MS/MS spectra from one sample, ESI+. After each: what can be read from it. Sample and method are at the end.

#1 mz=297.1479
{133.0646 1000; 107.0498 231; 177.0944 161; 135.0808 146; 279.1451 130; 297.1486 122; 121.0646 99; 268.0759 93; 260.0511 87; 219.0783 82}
Ion formula C19H21O3+; adduct and structure open. Estimated probability 0.98. Eluted at 185 s.
Annotated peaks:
- 107.0498: C7H7O+
- 121.0646: C8H9O+
- 133.0646: C9H9O+
- 135.0808: C9H11O+
- 297.1486: C19H21O3+ (precursor)

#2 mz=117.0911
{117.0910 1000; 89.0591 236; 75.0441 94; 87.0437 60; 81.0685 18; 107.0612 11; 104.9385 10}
Ion C6H13O2+, likely [M+H]+ of C6H12O2; structure open. Class: Fatty Acyls. Estimated probability 0.99. Eluted at 196 s.
Annotated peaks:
- 75.0441: C3H7O2+ loss of C3H6
- 87.0437: C4H7O2+ loss of C2H6
- 89.0591: C4H9O2+ loss of C2H4
- 117.0910: C6H13O2+ (precursor)
Structure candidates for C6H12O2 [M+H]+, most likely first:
- hexanoate, CCCCCC(=O)O 0.37
- 4-Methylvaleric acid, CC(C)CCC(=O)O 0.07
- 2-Methylvaleric Acid, CCCC(C)C(=O)O 0.04
- 2,2-dimethylbutyric acid, CCC(C)(C)C(=O)O 0.03
- 2-ethylbutyric acid, CCC(CC)C(=O)O 0.03
- not listed 0.46

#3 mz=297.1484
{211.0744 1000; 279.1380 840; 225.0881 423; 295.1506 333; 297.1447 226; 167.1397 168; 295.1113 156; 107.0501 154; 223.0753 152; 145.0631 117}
Ion formula C19H21O3+; adduct and structure open. Estimated probability 0.99. Eluted at 198 s.
Annotated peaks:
- 211.0744: C14H11O2+ loss of C5H10O
- 223.0753: C15H11O2+ loss of C4H10O
- 279.1380: C19H19O2+ loss of H2O
- 297.1447: C19H21O3+ (precursor)
Structure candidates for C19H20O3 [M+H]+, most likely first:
- Cryptotanshinone, CC1COC2=C1C(=O)C(=O)c1c2ccc2c1CCCC2(C)C 0.06
- CC1CC2=C(O1)c1ccc3c(c1C(=O)C2=O)CCCC3(C)C 0.04
- not listed 0.90

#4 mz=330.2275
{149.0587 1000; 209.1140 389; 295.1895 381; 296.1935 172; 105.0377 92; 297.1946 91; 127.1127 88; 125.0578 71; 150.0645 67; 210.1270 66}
Ion formula C17H32NO5+; adduct and structure open. Estimated probability 0.93. Eluted at 222 s.
Annotated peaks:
- 149.0587: C9H9O2+
- 295.1895: C17H27O4+ loss of H2O + NH3

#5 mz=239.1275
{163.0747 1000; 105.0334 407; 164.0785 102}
Ion C13H19O4+, likely [M+H]+ of C13H18O4; structure open. Class: Benzene and substituted derivatives. Estimated probability 1.00. Eluted at 229 s.
Annotated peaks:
- 105.0334: C7H5O+
- 163.0747: C10H11O2+ loss of C3H8O2
Structure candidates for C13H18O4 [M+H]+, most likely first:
- 1-(2-hydroxypropoxy)propan-2-yl benzoate, CC(O)COCC(C)OC(=O)c1ccccc1 0.30
- 3-(3-hydroxypropoxy)propyl benzoate, O=C(OCCCOCCCO)c1ccccc1 0.12
- 2-(2-hydroxypropoxy)propyl benzoate, CC(O)COC(C)COC(=O)c1ccccc1 0.06
- 1-(1-hydroxypropan-2-yloxy)propan-2-yl benzoate, CC(CO)OCC(C)OC(=O)c1ccccc1 0.06
- 2-(1-hydroxypropan-2-yloxy)propyl benzoate, CC(CO)OC(C)COC(=O)c1ccccc1 0.03
- not listed 0.43

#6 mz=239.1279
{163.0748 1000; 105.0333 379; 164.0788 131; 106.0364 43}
Ion C13H19O4+, likely [M+H]+ of C13H18O4; structure open. Class: Benzene and substituted derivatives. Estimated probability 1.00. Eluted at 233 s.
Annotated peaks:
- 105.0333: C7H5O+
- 163.0748: C10H11O2+ loss of C3H8O2
Structure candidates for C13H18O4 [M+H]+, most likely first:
- 1-(2-hydroxypropoxy)propan-2-yl benzoate, CC(O)COCC(C)OC(=O)c1ccccc1 0.30
- 3-(3-hydroxypropoxy)propyl benzoate, O=C(OCCCOCCCO)c1ccccc1 0.12
- 2-(2-hydroxypropoxy)propyl benzoate, CC(O)COC(C)COC(=O)c1ccccc1 0.06
- 1-(1-hydroxypropan-2-yloxy)propan-2-yl benzoate, CC(CO)OCC(C)OC(=O)c1ccccc1 0.06
- 2-(1-hydroxypropan-2-yloxy)propyl benzoate, CC(CO)OC(C)COC(=O)c1ccccc1 0.03
- not listed 0.43

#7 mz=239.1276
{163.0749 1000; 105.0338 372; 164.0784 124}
Ion C13H19O4+, likely [M+H]+ of C13H18O4; structure open. Class: Benzene and substituted derivatives. Estimated probability 1.00. Eluted at 234 s.
Annotated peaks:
- 105.0338: C7H5O+
- 163.0749: C10H11O2+ loss of C3H8O2
Structure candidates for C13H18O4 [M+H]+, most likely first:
- 1-(2-hydroxypropoxy)propan-2-yl benzoate, CC(O)COCC(C)OC(=O)c1ccccc1 0.30
- 3-(3-hydroxypropoxy)propyl benzoate, O=C(OCCCOCCCO)c1ccccc1 0.12
- 2-(2-hydroxypropoxy)propyl benzoate, CC(O)COC(C)COC(=O)c1ccccc1 0.06
- 1-(1-hydroxypropan-2-yloxy)propan-2-yl benzoate, CC(CO)OCC(C)OC(=O)c1ccccc1 0.06
- 2-(1-hydroxypropan-2-yloxy)propyl benzoate, CC(CO)OC(C)COC(=O)c1ccccc1 0.03
- not listed 0.43

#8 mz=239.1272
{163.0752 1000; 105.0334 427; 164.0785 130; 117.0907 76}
Ion C13H19O4+, likely [M+H]+ of C13H18O4; structure open. Class: Benzene and substituted derivatives. Estimated probability 0.96. Eluted at 237 s.
Annotated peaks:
- 105.0334: C7H5O+
- 117.0907: C6H13O2+
- 163.0752: C10H11O2+ loss of C3H8O2

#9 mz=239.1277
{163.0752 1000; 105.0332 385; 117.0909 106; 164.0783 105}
Ion C13H19O4+, likely [M+H]+ of C13H18O4; structure open. Class: Benzene and substituted derivatives. Estimated probability 1.00. Eluted at 239 s.
Annotated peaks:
- 105.0332: C7H5O+
- 117.0909: C6H13O2+
- 163.0752: C10H11O2+ loss of C3H8O2
Structure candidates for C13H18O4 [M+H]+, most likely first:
- 1-(2-hydroxypropoxy)propan-2-yl benzoate, CC(O)COCC(C)OC(=O)c1ccccc1 0.30
- 3-(3-hydroxypropoxy)propyl benzoate, O=C(OCCCOCCCO)c1ccccc1 0.12
- 2-(2-hydroxypropoxy)propyl benzoate, CC(O)COC(C)COC(=O)c1ccccc1 0.06
- 1-(1-hydroxypropan-2-yloxy)propan-2-yl benzoate, CC(CO)OCC(C)OC(=O)c1ccccc1 0.06
- 2-(1-hydroxypropan-2-yloxy)propyl benzoate, CC(CO)OC(C)COC(=O)c1ccccc1 0.03
- not listed 0.43

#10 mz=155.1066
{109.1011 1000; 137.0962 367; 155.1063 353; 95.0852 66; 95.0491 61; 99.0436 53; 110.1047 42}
Ion C9H15O2+, likely [M+H]+ of C9H14O2; structure open. Estimated probability 0.98. Eluted at 250 s.
Annotated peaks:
- 95.0491: C6H7O+ loss of C3H8O
- 95.0852: C7H11+ loss of C2H4O2
- 99.0436: C5H7O2+ loss of C4H8
- 109.1011: C8H13+ loss of CH2O2
- 137.0962: C9H13O+ loss of H2O
- 155.1063: C9H15O2+ (precursor)
Structure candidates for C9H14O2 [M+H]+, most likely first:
- 2-nonen-4-olide, CCCCCC1C=CC(=O)O1 0.43
- 2-butan-2-yl-2,3-dihydropyran-6-one, CCC(C)C1CC=CC(=O)O1 0.05
- 2-butyl-3-methyl-2H-furan-5-one, CCCCC1OC(=O)C=C1C 0.03
- not listed 0.49

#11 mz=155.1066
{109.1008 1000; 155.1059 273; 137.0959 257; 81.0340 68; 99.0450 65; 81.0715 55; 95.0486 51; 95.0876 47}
Ion C9H15O2+, likely [M+H]+ of C9H14O2; structure open. Estimated probability 0.98. Eluted at 251 s.
Annotated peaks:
- 81.0340: C5H5O+ loss of C4H10O
- 95.0486: C6H7O+ loss of C3H8O
- 109.1008: C8H13+ loss of CH2O2
- 137.0959: C9H13O+ loss of H2O
- 155.1059: C9H15O2+ (precursor)
Structure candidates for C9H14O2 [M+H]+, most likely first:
- 2-nonen-4-olide, CCCCCC1C=CC(=O)O1 0.43
- 2-butan-2-yl-2,3-dihydropyran-6-one, CCC(C)C1CC=CC(=O)O1 0.05
- 2-butyl-3-methyl-2H-furan-5-one, CCCCC1OC(=O)C=C1C 0.03
- not listed 0.49

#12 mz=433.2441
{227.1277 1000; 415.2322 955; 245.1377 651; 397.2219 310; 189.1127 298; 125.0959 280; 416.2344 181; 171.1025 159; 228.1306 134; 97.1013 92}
Best ion formula, uncertain: C21H37O9+. Eluted at 252 s.
Annotated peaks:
- 97.1013: C7H13+
- 125.0959: C8H13O+
- 189.1127: C9H17O4+
- 227.1277: C12H19O4+
- 245.1377: C12H21O5+
- 397.2219: C21H33O7+ loss of 2 H2O
- 415.2322: C21H35O8+ loss of H2O

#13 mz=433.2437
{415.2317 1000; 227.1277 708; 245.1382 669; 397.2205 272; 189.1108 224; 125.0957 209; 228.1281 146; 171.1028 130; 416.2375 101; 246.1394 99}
Best ion formula, uncertain: C21H37O9+. Eluted at 253 s.
Annotated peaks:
- 125.0957: C8H13O+
- 189.1108: C9H17O4+
- 227.1277: C12H19O4+
- 245.1382: C12H21O5+
- 397.2205: C21H33O7+ loss of 2 H2O
- 415.2317: C21H35O8+ loss of H2O

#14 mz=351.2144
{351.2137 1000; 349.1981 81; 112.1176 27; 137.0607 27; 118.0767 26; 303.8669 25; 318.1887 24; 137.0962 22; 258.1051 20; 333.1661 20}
Unassigned. Eluted at 256 s.

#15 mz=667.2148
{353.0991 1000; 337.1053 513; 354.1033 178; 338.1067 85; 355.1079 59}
Ion C25H41N4O13P2+; neutral C25H40N4O13P2, RDBE 9; structure open. Eluted at 267 s.

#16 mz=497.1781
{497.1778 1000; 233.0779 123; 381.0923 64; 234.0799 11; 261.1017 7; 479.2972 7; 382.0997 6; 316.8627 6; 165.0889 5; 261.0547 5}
Ion C25H30NaO9+, likely [M+Na]+ of C25H30O9; structure open. Class: Benzene and substituted derivatives. Estimated probability 0.91. Eluted at 297 s.
Annotated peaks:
- 165.0889: C8H14NaO2+
- 233.0779: C11H14NaO4+
- 261.0547: C17H9O3+
- 381.0923: C19H18NaO7+
- 497.1778: C25H30NaO9+ (precursor)

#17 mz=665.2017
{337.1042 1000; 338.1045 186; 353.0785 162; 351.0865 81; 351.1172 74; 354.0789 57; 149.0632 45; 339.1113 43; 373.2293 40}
Not annotated. Eluted at 320 s.

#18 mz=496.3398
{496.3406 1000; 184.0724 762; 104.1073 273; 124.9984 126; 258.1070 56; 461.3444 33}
Lipid: LPC 16:0 (C24H50NO7P, [M+H]+). Eluted at 345 s.
Annotated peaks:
- 104.1073: C5H14NO+
- 184.0724: C5H15NO4P+

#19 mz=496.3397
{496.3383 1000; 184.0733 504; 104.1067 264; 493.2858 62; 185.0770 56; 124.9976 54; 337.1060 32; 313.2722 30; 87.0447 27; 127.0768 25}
lysophosphatidylcholine; LPC 16:0; C24H50NO7P; [M+H]+. Eluted at 346 s.
Annotated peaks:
- 87.0447: C4H7O2+
- 104.1067: C5H14NO+
- 184.0733: C5H15NO4P+
- 313.2722: C19H37O3+
- 496.3383: C24H51NO7P+ (precursor)

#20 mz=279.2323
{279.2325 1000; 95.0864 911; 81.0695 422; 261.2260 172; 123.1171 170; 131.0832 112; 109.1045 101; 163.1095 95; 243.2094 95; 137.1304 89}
Ion formula C18H31O2+; adduct and structure open. Estimated probability 1.00. Eluted at 346 s.
Annotated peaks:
- 81.0695: C6H9+
- 95.0864: C7H11+
- 123.1171: C9H15+
- 243.2094: C18H27+ loss of 2 H2O
- 279.2325: C18H31O2+ (precursor)

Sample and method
Organism: Homo sapiens
Acquired on: maXis
Material: feces
Project: Danone fermentation study
